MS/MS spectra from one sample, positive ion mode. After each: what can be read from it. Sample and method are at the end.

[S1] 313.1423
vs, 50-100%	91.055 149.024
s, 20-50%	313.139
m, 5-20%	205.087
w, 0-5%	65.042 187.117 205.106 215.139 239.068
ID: [M+H]+ of C19H20O4: Benzyl butyl phthalate, CCCCOC(=O)c1ccccc1C(=O)OCc1ccccc1, or an isomer much like it. Retention 1.1 min.
Chance of each structure for C19H20O4 [M+H]+: Benzyl butyl phthalate, CCCCOC(=O)c1ccccc1C(=O)OCc1ccccc1: 42%; other: 58%
Peaks: m/z 91.055 C7H7+; m/z 149.024 C8H5O3+; m/z 205.087 C12H13O3+

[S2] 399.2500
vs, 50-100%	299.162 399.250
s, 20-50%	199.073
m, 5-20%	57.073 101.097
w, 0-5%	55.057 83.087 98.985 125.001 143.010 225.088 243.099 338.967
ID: Tri(butoxyethyl)phosphate, C18H39O7P, [M+H]+, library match (level 2). SMILES C(CC)COCCOP(=O)(OCCOCCCC)OCCOCCCC A positional isomer or stereoisomer could give the same spectrum. (Organic phosphoric acids and derivatives). Retention 1.2 min.
Peaks: m/z 83.087 C6H11+; m/z 98.985 H4O4P+; m/z 101.097 C6H13O+ (*CCOCCCC); m/z 125.001 C2H6O4P+; m/z 143.010 C2H8O5P+; m/z 199.073 C6H16O5P+; m/z 225.088 C8H18O5P+; m/z 243.099 C8H20O6P+; m/z 299.162 C12H28O6P+ (*OP(=O)(OCCOCCCC)OCCOCCCC); m/z 399.250 C18H40O7P+ precursor

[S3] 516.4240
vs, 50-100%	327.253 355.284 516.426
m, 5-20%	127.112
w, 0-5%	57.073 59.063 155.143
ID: Likely formula C29H54O6 ([M+NH4]+, ion C29H58NO6+). Class: Glycerolipids. Retention 1.0 min.
Peaks: m/z 127.112 C8H15O+; m/z 327.253 C19H35O4+; m/z 355.284 C21H39O4+; m/z 516.426 C29H58NO6+ precursor

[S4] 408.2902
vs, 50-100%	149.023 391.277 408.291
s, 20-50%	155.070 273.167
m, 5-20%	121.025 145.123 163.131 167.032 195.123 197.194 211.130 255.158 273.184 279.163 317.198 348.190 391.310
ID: Not annotated. Retention 1.0 min.

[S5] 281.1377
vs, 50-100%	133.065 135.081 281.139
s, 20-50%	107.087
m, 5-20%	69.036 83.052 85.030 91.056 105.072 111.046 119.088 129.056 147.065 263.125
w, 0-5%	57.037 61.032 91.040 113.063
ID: Composition C15H21O5+; not identified further. Retention 0.8 min.
Peaks: m/z 129.056 C6H9O3+; m/z 133.065 C9H9O+; m/z 135.081 C9H11O+; m/z 147.065 C6H11O4+; m/z 281.139 C15H21O5+ precursor

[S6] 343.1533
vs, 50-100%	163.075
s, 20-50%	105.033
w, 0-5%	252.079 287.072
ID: Composition C20H23O5+; not identified further. Retention 1.0 min.
Peaks: m/z 105.033 C7H5O+; m/z 163.075 C10H11O2+

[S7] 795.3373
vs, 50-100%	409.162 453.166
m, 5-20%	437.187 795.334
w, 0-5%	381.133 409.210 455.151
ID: Composition C44H52NaO12+; not identified further. Retention 0.6 min.
Peaks: m/z 437.187 C31H26NaO+; m/z 453.166 C27H26NaO5+; m/z 795.334 C44H52NaO12+ precursor

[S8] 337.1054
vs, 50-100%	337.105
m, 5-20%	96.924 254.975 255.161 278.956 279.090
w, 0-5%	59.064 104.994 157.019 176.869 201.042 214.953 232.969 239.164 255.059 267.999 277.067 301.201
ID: Unknown. Retention 0.5 min.

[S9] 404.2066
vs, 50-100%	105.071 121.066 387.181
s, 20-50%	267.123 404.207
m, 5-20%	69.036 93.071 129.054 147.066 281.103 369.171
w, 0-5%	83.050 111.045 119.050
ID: Likely formula C22H26O6 ([M+NH4]+, ion C22H30NO6+). Retention 0.5 min.
Chance of each structure for C22H26O6 [M+NH4]+: Cc1ccc(C2OC3COC(c4ccc(C)cc4)OC3C(C(O)CO)O2)cc1: 47%; Cc1cccc(C2OC3COC(c4cccc(C)c4)OC3C(C(O)CO)O2)c1: 6%; Cc1ccccc1C1OC2COC(c3ccccc3C)OC2C(C(O)CO)O1: 5%; Cc1ccc(C2OCC(C3OC(c4ccc(C)cc4)OC3C(O)CO)O2)cc1: 4%; other: 38%
Peaks: m/z 121.066 C8H9O+; m/z 129.054 C6H9O3+; m/z 147.066 C6H11O4+; m/z 267.123 C14H19O5+; m/z 281.103 C14H17O6+; m/z 369.171 C22H25O5+ loss of H2O + NH3; m/z 387.181 C22H27O6+ loss of NH3; m/z 404.207 C22H30NO6+ precursor

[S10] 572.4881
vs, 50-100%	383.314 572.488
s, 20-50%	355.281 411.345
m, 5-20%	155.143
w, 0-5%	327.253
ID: [M+NH4]+ of TG 30:0, C33H62O6 (rule-based lipid annotation). Sum composition; the individual chains are not resolved. Retention 0.2 min.
Peaks: m/z 155.143 C10H19O+; m/z 383.314 C23H43O4+; m/z 411.345 C25H47O4+; m/z 572.488 C33H66NO6+ precursor

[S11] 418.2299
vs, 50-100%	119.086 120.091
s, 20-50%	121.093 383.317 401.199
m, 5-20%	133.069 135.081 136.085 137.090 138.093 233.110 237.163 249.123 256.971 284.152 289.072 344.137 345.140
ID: No confident match or formula. Retention 0.8 min.

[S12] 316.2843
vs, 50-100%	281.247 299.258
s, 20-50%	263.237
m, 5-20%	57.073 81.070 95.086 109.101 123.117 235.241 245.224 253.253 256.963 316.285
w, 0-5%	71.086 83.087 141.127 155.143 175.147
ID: Likely formula C18H34O3 ([M+NH4]+, ion C18H38NO3+). Class: Fatty Acyls. Retention 1.1 min.
Chance of each structure for C18H34O3 [M+NH4]+: 10-Oxooctadecanoic acid, CCCCCCCCC(=O)CCCCCCCCC(=O)O: 19%; FA 18:1+1O, CCCCCCCCC1OC1CCCCCCCC(=O)O: 13%; 9-Oxooctadecanoic acid, CCCCCCCCCC(=O)CCCCCCCC(=O)O: 10%; 8-oxo-octadecanoic acid, CCCCCCCCCCC(=O)CCCCCCC(=O)O: 3%; 12-Oxooctadecanoic acid, CCCCCCC(=O)CCCCCCCCCCC(=O)O: 3%; other: 52%
Peaks: m/z 81.070 C6H9+; m/z 95.086 C7H11+; m/z 109.101 C8H13+; m/z 123.117 C9H15+; m/z 141.127 C9H17O+; m/z 155.143 C10H19O+; m/z 235.241 C17H31+ loss of CH7NO3; m/z 253.253 C17H33O+ loss of CH5NO2; m/z 263.237 C18H31O+ loss of 2 H2O + NH3; m/z 281.247 C18H33O2+ loss of H2O + NH3; m/z 299.258 C18H35O3+ loss of NH3; m/z 316.285 C18H38NO3+ precursor

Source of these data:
Source: Homo sapiens
Method: positive mode
Material: vitreous body
Clinical group: epiretinal membrane
Dataset: Metabolomics Workbench ST000699 - GNPS - Human vitreous amino acid & lipid analysis
Keywords: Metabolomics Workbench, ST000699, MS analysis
